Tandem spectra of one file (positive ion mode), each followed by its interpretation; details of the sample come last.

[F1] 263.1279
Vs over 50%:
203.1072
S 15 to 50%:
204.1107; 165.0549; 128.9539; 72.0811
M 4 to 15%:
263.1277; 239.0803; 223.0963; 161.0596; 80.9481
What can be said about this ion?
The ion is C15H19O4+. Retention time: 3.3 min.
Assigned peaks: 161.0596: C10H9O2+; 165.0549: C9H9O3+ (loss of C6H10O); 203.1072: C13H15O2+ (loss of C2H4O2); 223.0963: C12H15O4+ (loss of C3H4); 263.1277: precursor

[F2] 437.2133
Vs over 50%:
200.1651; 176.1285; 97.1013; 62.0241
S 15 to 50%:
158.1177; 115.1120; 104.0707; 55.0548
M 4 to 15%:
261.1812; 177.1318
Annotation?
Ion C18H33N2O10+, likely [M+H]+ of C18H32N2O10; structure open. Retention time: 3.4 min.
Assigned peaks: 55.0548: C4H7+; 62.0241: CH4NO2+; 97.1013: C7H13+; 104.0707: C4H10NO2+; 115.1120: C7H15O+; 158.1177: C8H16NO2+; 176.1285: C8H18NO3+; 200.1651: C11H22NO2+; 261.1812: C12H25N2O4+
Candidates for C18H32N2O10 [M+H]+, with the chance of each: CCCC(C)(COC(=O)NC(C)C)COC(=O)NC1OC(C(=O)O)C(O)C(O)C1O 45%; something else 55%

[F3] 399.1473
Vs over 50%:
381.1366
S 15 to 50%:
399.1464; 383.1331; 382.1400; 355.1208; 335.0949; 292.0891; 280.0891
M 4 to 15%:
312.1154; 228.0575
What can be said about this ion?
Ion C22H24ClN2O3+, likely [M+H]+ of C22H23ClN2O3; structure open. Class: Benzazepines. Retention time: 3.4 min.
Assigned peaks: 228.0575: C14H11ClN+; 280.0891: C18H15ClN+; 292.0891: C19H15ClN+; 312.1154: C19H19ClNO+ (loss of C3H5NO2); 335.0949: C20H16ClN2O+ (loss of C2H8O2); 355.1208: C20H20ClN2O2+ (loss of C2H4O); 381.1366: C22H22ClN2O2+ (loss of H2O); 399.1464: precursor
Candidates for C22H23ClN2O3 [M+H]+, with the chance of each: CCOC(=O)N1CCC(=C2c3ccc(Cl)cc3C(O)Cc3cccnc32)CC1 20%; CCOC(=O)N1CCC(=C2c3ccc(Cl)cc3CC(O)c3cccnc32)CC1 8%; something else 72%

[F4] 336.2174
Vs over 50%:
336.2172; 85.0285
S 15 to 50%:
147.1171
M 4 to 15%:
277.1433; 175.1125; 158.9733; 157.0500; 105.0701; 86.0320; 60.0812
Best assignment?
The ion is C19H30NO4+. Retention time: 3.5 min.
Assigned peaks: 60.0812: C3H10N+; 85.0285: C4H5O2+; 105.0701: C8H9+; 147.1171: C11H15+; 157.0500: C7H9O4+; 175.1125: C12H15O+; 277.1433: C16H21O4+ (loss of C3H9N); 336.2172: precursor

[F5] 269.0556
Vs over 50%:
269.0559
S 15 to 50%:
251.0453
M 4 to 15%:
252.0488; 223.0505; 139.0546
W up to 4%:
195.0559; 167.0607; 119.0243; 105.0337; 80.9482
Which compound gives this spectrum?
The ion is C14H9N2O4+. Retention time: 3.5 min.
Assigned peaks: 105.0337: C7H5O+; 139.0546: C11H7+; 167.0607: C11H7N2+; 195.0559: C12H7N2O+ (loss of C2H2O3); 223.0505: C13H7N2O2+ (loss of CH2O2); 269.0559: precursor

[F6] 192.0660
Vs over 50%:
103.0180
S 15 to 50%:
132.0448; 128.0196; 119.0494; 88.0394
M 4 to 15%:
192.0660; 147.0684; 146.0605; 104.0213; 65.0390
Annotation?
The ion is C10H10NO3+. Retention time: 3.5 min.
Assigned peaks: 65.0390: C5H5+; 88.0394: C3H6NO2+; 119.0494: C8H7O+ (loss of C2H3NO2); 132.0448: C8H6NO+ (loss of C2H4O2); 146.0605: C9H8NO+ (loss of CH2O2); 192.0660: precursor

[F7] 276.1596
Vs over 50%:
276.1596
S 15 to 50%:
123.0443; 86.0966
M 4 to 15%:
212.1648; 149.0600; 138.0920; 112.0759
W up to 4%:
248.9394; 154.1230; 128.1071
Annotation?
Ion C16H22NO3+, likely [M+H]+ of C16H21NO3; structure open. Retention time: 3.5 min.
Assigned peaks: 86.0966: C5H12N+; 112.0759: C6H10NO+; 123.0443: C7H7O2+; 128.1071: C7H14NO+; 138.0920: C8H12NO+; 149.0600: C9H9O2+; 154.1230: C9H16NO+; 276.1596: precursor
Candidates for C16H21NO3 [M+H]+, with the chance of each: O=C(C=CCCc1ccc(O)c(O)c1)N1CCCCC1 (in silico) 21%; something else 79%

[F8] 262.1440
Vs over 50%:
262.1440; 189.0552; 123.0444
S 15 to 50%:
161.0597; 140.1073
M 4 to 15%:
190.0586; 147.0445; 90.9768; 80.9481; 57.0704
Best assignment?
The ion is C15H20NO3+. Class: Phenols. Retention time: 3.6 min.
Assigned peaks: 57.0704: C4H9+; 123.0444: C7H7O2+; 140.1073: C8H14NO+; 147.0445: C9H7O2+; 161.0597: C10H9O2+; 189.0552: C11H9O3+ (loss of C4H11N); 262.1440: precursor

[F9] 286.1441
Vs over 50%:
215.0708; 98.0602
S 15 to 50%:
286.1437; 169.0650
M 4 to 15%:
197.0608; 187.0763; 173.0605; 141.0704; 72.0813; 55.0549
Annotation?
Ion C17H20NO3+, likely [M+H]+ of C17H19NO3; structure open. Retention time: 3.7 min.
Assigned peaks: 55.0549: C4H7+; 72.0813: C4H10N+; 98.0602: C5H8NO+; 141.0704: C11H9+; 169.0650: C12H9O+; 173.0605: C11H9O2+; 187.0763: C12H11O2+ (loss of C5H9NO); 197.0608: C13H9O2+ (loss of C4H11NO); 215.0708: C13H11O3+ (loss of C4H9N); 286.1437: precursor
Candidates for C17H19NO3 [M+H]+, with the chance of each: O=C(C=CC=CC=Cc1ccc(O)c(O)c1)N1CCCC1 (in silico) 17%; something else 83%

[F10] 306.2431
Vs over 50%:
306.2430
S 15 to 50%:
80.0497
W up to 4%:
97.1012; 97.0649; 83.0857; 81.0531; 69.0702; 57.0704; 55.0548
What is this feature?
The ion is C19H32NO2+. Retention time: 3.8 min.
Assigned peaks: 69.0702: C5H9+; 80.0497: C5H6N+; 83.0857: C6H11+; 306.2430: precursor

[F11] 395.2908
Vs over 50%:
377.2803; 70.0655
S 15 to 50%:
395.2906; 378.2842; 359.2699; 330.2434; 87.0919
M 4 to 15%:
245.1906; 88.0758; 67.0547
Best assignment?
Ion C22H39N2O4+, likely [M+H]+ of C22H38N2O4; structure open. Retention time: 3.8 min.
Assigned peaks: 67.0547: C5H7+; 70.0655: C4H8N+; 87.0919: C4H11N2+; 88.0758: C4H10NO+; 245.1906: C17H25O+; 330.2434: C21H32NO2+ (loss of CH7NO2); 359.2699: C22H35N2O2+ (loss of 2 H2O); 377.2803: C22H37N2O3+ (loss of H2O); 395.2906: precursor

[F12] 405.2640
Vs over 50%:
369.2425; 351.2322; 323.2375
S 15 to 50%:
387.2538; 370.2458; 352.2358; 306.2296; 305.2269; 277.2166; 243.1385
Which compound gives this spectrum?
[M+H]+ of C24H36O5. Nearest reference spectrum 3a-7,12-diketo-cholanic-acid, CC(CCC(=O)O)C1CCC2C3C(=O)CC4CC(O)CCC4(C)C3CC(=O)C12C; the fit is partial, so an isomer is as likely. Retention time: 3.9 min.
Assigned peaks: 243.1385: C16H19O2+; 305.2269: C23H29+; 323.2375: C23H31O+ (loss of CH6O4); 351.2322: C24H31O2+ (loss of 3 H2O); 369.2425: C24H33O3+ (loss of 2 H2O); 387.2538: C24H35O4+ (loss of H2O)

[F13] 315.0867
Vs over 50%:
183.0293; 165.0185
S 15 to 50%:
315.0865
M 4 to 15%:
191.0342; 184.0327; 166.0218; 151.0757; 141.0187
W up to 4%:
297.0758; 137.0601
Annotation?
Ion C17H15O6+, likely [M+H]+ of C17H14O6; structure open. Retention time: 3.9 min.
Assigned peaks: 141.0187: C6H5O4+; 151.0757: C9H11O2+; 165.0185: C8H5O4+; 183.0293: C8H7O5+; 191.0342: C10H7O4+; 315.0865: precursor

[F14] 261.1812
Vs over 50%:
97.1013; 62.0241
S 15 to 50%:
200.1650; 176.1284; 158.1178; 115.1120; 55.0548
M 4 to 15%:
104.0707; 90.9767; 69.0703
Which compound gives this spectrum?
Putatively Carisoprodol (C12H24N2O4, [M+H]+): O=C(N)OCC(C)(CCC)COC(=O)NC(C)C. Retention time: 3.9 min.
Assigned peaks: 55.0548: C4H7+; 62.0241: CH4NO2+; 69.0703: C5H9+; 97.1013: C7H13+; 104.0707: C4H10NO2+; 115.1120: C7H15O+; 158.1178: C8H16NO2+; 176.1284: C8H18NO3+ (loss of C4H7NO); 200.1650: C11H22NO2+ (loss of CH3NO2)

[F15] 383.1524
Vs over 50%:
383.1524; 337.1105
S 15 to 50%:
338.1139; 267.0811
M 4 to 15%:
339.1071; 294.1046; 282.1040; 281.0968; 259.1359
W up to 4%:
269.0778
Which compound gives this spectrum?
Ion C22H24ClN2O2+, likely [M+H]+ of C22H23ClN2O2; structure open. Class: Benzazepines. Retention time: 4.0 min.
Assigned peaks: 259.1359: C19H17N+•; 267.0811: C17H14ClN+•; 281.0968: C18H16ClN+•; 282.1040: C18H17ClN+; 294.1046: C19H17ClN+ (loss of C3H7NO2); 337.1105: C20H18ClN2O+ (loss of C2H6O); 383.1524: precursor

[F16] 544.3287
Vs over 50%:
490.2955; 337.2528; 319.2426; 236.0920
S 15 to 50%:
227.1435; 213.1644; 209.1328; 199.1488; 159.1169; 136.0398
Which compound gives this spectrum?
Ion C31H46NO7+, likely [M+H]+ of C31H45NO7; structure open. Class: Steroids and steroid derivatives. Retention time: 4.0 min.
Assigned peaks: 136.0398: C7H6NO2+; 159.1169: C12H15+; 199.1488: C15H19+; 209.1328: C16H17+; 213.1644: C16H21+; 227.1435: C16H19O+; 236.0920: C12H14NO4+; 319.2426: C24H31+; 337.2528: C24H33O+; 490.2955: C31H40NO4+ (loss of 3 H2O)
Candidates for C31H45NO7 [M+H]+, with the chance of each: CC(CCC(=O)Nc1ccc(O)c(C(=O)O)c1)C1CCC2C3C(O)CC4CC(O)CCC4(C)C3CC(O)C12C (in silico) 17%; something else 83%

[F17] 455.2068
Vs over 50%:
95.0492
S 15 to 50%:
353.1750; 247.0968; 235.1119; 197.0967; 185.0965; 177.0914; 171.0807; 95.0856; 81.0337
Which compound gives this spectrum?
The ion is C26H31O7+. Retention time: 4.0 min.
Assigned peaks: 81.0337: C5H5O+; 95.0492: C6H7O+; 95.0856: C7H11+; 171.0807: C12H11O+; 177.0914: C11H13O2+; 185.0965: C13H13O+; 197.0967: C14H13O+; 235.1119: C17H15O+; 247.0968: C14H15O4+; 353.1750: C22H25O4+

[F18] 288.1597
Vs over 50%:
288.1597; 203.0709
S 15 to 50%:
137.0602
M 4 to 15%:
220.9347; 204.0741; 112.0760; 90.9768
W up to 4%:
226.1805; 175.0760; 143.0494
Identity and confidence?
The ion is C17H22NO3+. Class: Phenols. Retention time: 4.0 min.
Assigned peaks: 112.0760: C6H10NO+; 137.0602: C8H9O2+; 203.0709: C12H11O3+ (loss of C5H11N); 288.1597: precursor

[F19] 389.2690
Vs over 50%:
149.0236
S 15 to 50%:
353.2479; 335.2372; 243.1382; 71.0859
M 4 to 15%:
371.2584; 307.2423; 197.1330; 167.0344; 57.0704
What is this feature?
The ion is C24H37O4+. Class: Steroids and steroid derivatives. Retention time: 4.0 min.
Assigned peaks: 57.0704: C4H9+; 71.0859: C5H11+; 149.0236: C8H5O3+; 167.0344: C8H7O4+; 197.1330: C15H17+; 243.1382: C16H19O2+; 307.2423: C23H31+ (loss of CH6O4); 335.2372: C24H31O+ (loss of 3 H2O); 353.2479: C24H33O2+ (loss of 2 H2O); 371.2584: C24H35O3+ (loss of H2O)

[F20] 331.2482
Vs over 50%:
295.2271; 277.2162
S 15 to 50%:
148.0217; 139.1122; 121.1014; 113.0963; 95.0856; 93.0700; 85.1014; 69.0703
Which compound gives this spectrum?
Ion C18H35O5+, likely [M+H]+ of C18H34O5; structure open. Retention time: 4.1 min.
Assigned peaks: 69.0703: C5H9+; 85.1014: C6H13+; 93.0700: C7H9+; 95.0856: C7H11+; 113.0963: C7H13O+; 121.1014: C9H13+; 139.1122: C9H15O+; 277.2162: C18H29O2+ (loss of 3 H2O); 295.2271: C18H31O3+ (loss of 2 H2O)

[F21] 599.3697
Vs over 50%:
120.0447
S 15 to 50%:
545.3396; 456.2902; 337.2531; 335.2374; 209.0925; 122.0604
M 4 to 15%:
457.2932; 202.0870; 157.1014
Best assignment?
Ion C34H51N2O7+, likely [M+H]+ of C34H50N2O7; structure open. Class: Steroids and steroid derivatives. Retention time: 4.2 min.
Assigned peaks: 120.0447: C7H6NO+; 122.0604: C7H8NO+; 157.1014: C12H13+; 202.0870: C12H12NO2+; 209.0925: C10H13N2O3+; 335.2374: C24H31O+; 337.2531: C24H33O+; 456.2902: C31H38NO2+; 545.3396: C34H45N2O4+ (loss of 3 H2O)
Candidates for C34H50N2O7 [M+H]+, with the chance of each: CC(NC(=O)c1ccc(NC(=O)CCC(C)C2CCC3C4C(O)CC5CC(O)CCC5(C)C4CC(O)C23C)cc1)C(=O)O (in silico) 6%; CC(CCC(=O)Nc1ccc(C(=O)NCCC(=O)O)cc1)C1CCC2C3C(O)CC4CC(O)CCC4(C)C3CC(O)C12C (in silico) 4%; something else 90%

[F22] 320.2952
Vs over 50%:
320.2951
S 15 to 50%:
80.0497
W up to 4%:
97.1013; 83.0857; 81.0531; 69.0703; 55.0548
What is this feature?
Ion C21H38NO+, likely [M]+ of C21H38NO; structure open. Class: Pyridines and derivatives. Retention time: 4.2 min.
Assigned peaks: 55.0548: C4H7+; 69.0703: C5H9+; 80.0497: C5H6N+; 83.0857: C6H11+; 320.2951: precursor
Candidates for C21H38NO [M]+, with the chance of each: 16-pyridin-1-ium-1-ylhexadecan-1-ol, OCCCCCCCCCCCCCCCC[n+]1ccccc1 16%; something else 84%

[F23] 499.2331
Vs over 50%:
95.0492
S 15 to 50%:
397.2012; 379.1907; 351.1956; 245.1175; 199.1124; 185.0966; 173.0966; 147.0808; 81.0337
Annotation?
The ion is C28H35O8+. Retention time: 4.2 min.
Assigned peaks: 81.0337: C5H5O+; 95.0492: C6H7O+; 147.0808: C10H11O+; 173.0966: C12H13O+; 185.0966: C13H13O+; 199.1124: C14H15O+; 245.1175: C15H17O3+; 351.1956: C23H27O3+; 379.1907: C24H27O4+; 397.2012: C24H29O5+

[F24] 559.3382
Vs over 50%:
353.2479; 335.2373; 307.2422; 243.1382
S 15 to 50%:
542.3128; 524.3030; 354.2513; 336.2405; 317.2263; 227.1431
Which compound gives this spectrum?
Ion C31H47N2O7+, likely [M+NH4]+ of C31H43NO7; structure open. Class: Steroids and steroid derivatives. Retention time: 4.2 min.
Assigned peaks: 227.1431: C16H19O+; 243.1382: C16H19O2+; 307.2422: C23H31+; 317.2263: C24H29+; 335.2373: C24H31O+; 353.2479: C24H33O2+; 524.3030: C31H42NO6+ (loss of H2O + NH3); 542.3128: C31H44NO7+ (loss of NH3)
Candidates for C31H43NO7 [M+NH4]+, with the chance of each: CC(CCC(=O)Nc1ccc(O)c(C(=O)O)c1)C1CCC2C3C(=O)CC4CC(O)CCC4(C)C3CC(O)C12C (in silico) 20%; something else 80%

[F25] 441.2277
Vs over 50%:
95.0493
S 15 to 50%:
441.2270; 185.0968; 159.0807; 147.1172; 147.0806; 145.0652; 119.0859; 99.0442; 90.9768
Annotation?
The ion is C26H33O6+. Retention time: 4.3 min.
Assigned peaks: 95.0493: C6H7O+; 99.0442: C5H7O2+; 119.0859: C9H11+; 145.0652: C10H9O+; 147.0806: C10H11O+; 147.1172: C11H15+; 159.0807: C11H11O+; 185.0968: C13H13O+; 441.2270: precursor

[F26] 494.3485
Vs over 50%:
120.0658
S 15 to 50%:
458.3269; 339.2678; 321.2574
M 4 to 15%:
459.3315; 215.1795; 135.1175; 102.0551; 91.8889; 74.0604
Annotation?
Ion C28H48NO6+, likely [M+H]+ of C28H47NO6; structure open. Class: Steroids and steroid derivatives. Retention time: 4.4 min.
Assigned peaks: 74.0604: C3H8NO+; 102.0551: C4H8NO2+; 120.0658: C4H10NO3+; 135.1175: C10H15+; 215.1795: C16H23+; 458.3269: C28H44NO4+ (loss of 2 H2O)
Candidates for C28H47NO6 [M+H]+, with the chance of each: CC(O)C(NC(=O)CCC(C)C1CCC2C3C(O)CC4CCCCC4(C)C3CC(O)C12C)C(=O)O (in silico) 6%; Thr-DCA, CC(O)C(NC(=O)CCC(C)C1CCC2C3CCC4CC(O)CCC4(C)C3CC(O)C12C)C(=O)O 6%; something else 88%

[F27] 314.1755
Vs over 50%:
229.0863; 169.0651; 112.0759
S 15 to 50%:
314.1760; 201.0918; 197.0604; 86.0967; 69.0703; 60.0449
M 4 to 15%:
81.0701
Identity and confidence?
The ion is C19H24NO3+. Retention time: 4.4 min.
Assigned peaks: 60.0449: C2H6NO+; 69.0703: C5H9+; 81.0701: C6H9+; 86.0967: C5H12N+; 112.0759: C6H10NO+; 169.0651: C12H9O+; 197.0604: C13H9O2+; 201.0918: C13H13O2+; 229.0863: C14H13O3+ (loss of C5H11N); 314.1760: precursor

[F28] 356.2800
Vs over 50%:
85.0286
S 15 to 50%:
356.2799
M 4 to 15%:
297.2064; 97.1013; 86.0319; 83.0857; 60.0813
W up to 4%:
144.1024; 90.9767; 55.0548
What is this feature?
CAR 13:1, C20H37NO4, [M+H]+; acylcarnitine by its class-specific fragments. Retention time: 4.4 min.
Assigned peaks: 60.0813: C3H10N+; 83.0857: C6H11+; 85.0286: C4H5O2+; 97.1013: C7H13+; 297.2064: C17H29O4+ (loss of C3H9N); 356.2799: precursor

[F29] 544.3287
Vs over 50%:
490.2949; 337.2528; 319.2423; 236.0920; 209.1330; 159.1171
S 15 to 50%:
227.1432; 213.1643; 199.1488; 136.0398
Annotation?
Ion C31H46NO7+, likely [M+H]+ of C31H45NO7; structure open. Class: Steroids and steroid derivatives. Retention time: 4.4 min.
Assigned peaks: 136.0398: C7H6NO2+; 159.1171: C12H15+; 199.1488: C15H19+; 209.1330: C16H17+; 213.1643: C16H21+; 227.1432: C16H19O+; 236.0920: C12H14NO4+; 319.2423: C24H31+; 337.2528: C24H33O+; 490.2949: C31H40NO4+ (loss of 3 H2O)
Candidates for C31H45NO7 [M+H]+, with the chance of each: CC(CCC(=O)Nc1ccc(O)c(C(=O)O)c1)C1CCC2C3C(O)CC4CC(O)CCC4(C)C3CC(O)C12C (in silico) 17%; something else 83%

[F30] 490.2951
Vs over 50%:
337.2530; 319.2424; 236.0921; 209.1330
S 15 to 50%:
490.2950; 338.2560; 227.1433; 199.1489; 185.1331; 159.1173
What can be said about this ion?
Tentative composition C31H40NO4+. This ion alone may not settle the call. May be an in-source fragment of F29. Retention time: 4.5 min.
Assigned peaks: 159.1173: C12H15+; 185.1331: C14H17+; 199.1489: C15H19+; 209.1330: C16H17+; 227.1433: C16H19O+; 236.0921: C12H14NO4+; 319.2424: C24H31+; 337.2530: C24H33O+; 490.2950: precursor

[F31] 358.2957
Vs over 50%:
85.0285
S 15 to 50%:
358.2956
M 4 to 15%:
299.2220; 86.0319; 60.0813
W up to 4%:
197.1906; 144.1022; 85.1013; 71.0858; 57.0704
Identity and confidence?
acylcarnitine; CAR 13:0; C20H39NO4; [M+H]+. Retention time: 4.6 min.
Assigned peaks: 60.0813: C3H10N+; 85.0285: C4H5O2+; 299.2220: C17H31O4+ (loss of C3H9N); 358.2956: precursor

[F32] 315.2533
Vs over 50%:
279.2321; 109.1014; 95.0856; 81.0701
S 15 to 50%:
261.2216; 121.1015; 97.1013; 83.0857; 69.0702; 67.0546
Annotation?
Ion C18H35O4+, likely [M+H]+ of C18H34O4; structure open. Retention time: 4.6 min.
Assigned peaks: 67.0546: C5H7+; 69.0702: C5H9+; 81.0701: C6H9+; 83.0857: C6H11+; 95.0856: C7H11+; 97.1013: C7H13+; 109.1014: C8H13+; 121.1015: C9H13+; 261.2216: C18H29O+ (loss of 3 H2O); 279.2321: C18H31O2+ (loss of 2 H2O)
Candidates for C18H34O4 [M+H]+, with the chance of each: 18-hydroxy-(9,10)-epoxy-octadecanoate, O=C(O)CCCCCCCC1OC1CCCCCCCCO 10%; something else 90%

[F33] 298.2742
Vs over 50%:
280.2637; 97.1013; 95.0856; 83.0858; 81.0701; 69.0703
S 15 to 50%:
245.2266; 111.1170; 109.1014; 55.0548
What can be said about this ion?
The ion is C18H36NO2+. Retention time: 4.6 min.
Assigned peaks: 55.0548: C4H7+; 69.0703: C5H9+; 81.0701: C6H9+; 83.0858: C6H11+; 95.0856: C7H11+; 97.1013: C7H13+; 109.1014: C8H13+; 111.1170: C8H15+; 245.2266: C18H29+ (loss of 2 H2O + NH3); 280.2637: C18H34NO+ (loss of H2O)

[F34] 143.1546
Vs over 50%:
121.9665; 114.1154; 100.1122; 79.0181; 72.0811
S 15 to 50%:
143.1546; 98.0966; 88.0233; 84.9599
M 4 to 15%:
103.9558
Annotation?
The ion is C8H19N2+. Retention time: 4.6 min.
Assigned peaks: 72.0811: C4H10N+ (loss of C4H9N); 98.0966: C6H12N+ (loss of C2H7N); 100.1122: C6H14N+ (loss of C2H5N); 143.1546: precursor

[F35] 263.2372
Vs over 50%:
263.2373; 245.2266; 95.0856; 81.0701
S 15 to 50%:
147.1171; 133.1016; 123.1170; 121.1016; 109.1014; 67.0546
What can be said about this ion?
The ion is C18H31O+. Class: Fatty Acyls. Retention time: 4.6 min.
Assigned peaks: 67.0546: C5H7+; 81.0701: C6H9+; 95.0856: C7H11+; 109.1014: C8H13+; 121.1016: C9H13+; 123.1170: C9H15+; 133.1016: C10H13+; 147.1171: C11H15+; 245.2266: C18H29+ (loss of H2O); 263.2373: precursor

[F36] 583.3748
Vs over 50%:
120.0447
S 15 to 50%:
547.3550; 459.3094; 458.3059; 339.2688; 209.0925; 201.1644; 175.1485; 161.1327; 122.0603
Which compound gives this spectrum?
Ion C34H51N2O6+, likely [M+H]+ of C34H50N2O6; structure open. Class: Steroids and steroid derivatives. Retention time: 4.7 min.
Assigned peaks: 120.0447: C7H6NO+; 122.0603: C7H8NO+; 161.1327: C12H17+; 175.1485: C13H19+; 201.1644: C15H21+; 209.0925: C10H13N2O3+; 339.2688: C24H35O+; 458.3059: C31H40NO2+; 547.3550: C34H47N2O4+ (loss of 2 H2O)

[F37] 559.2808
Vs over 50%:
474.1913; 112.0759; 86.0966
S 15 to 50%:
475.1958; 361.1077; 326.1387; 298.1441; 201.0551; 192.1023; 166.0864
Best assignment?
Ion C33H39N2O6+, likely [M+H]+ of C33H38N2O6; structure open. Class: Benzodioxoles. Retention time: 4.8 min.
Assigned peaks: 86.0966: C5H12N+; 112.0759: C6H10NO+; 166.0864: C9H12NO2+; 192.1023: C11H14NO2+; 201.0551: C12H9O3+; 298.1441: C18H20NO3+; 326.1387: C19H20NO4+; 361.1077: C22H17O5+; 474.1913: C28H28NO6+ (loss of C5H11N)

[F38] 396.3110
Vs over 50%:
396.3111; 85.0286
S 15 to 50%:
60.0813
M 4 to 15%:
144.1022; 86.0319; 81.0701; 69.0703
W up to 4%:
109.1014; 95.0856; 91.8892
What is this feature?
The ion is C23H42NO4+. Retention time: 4.8 min.
Assigned peaks: 60.0813: C3H10N+; 69.0703: C5H9+; 81.0701: C6H9+; 85.0286: C4H5O2+; 144.1022: C7H14NO2+; 396.3111: precursor

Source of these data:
Sample origin: Homo sapiens
MS platform: Q Exactive
Preparation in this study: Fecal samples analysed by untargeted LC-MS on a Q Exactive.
Material: feces
Clinical group: inflammatory bowel disease
Study: IBD Stool Samples Metabolomics
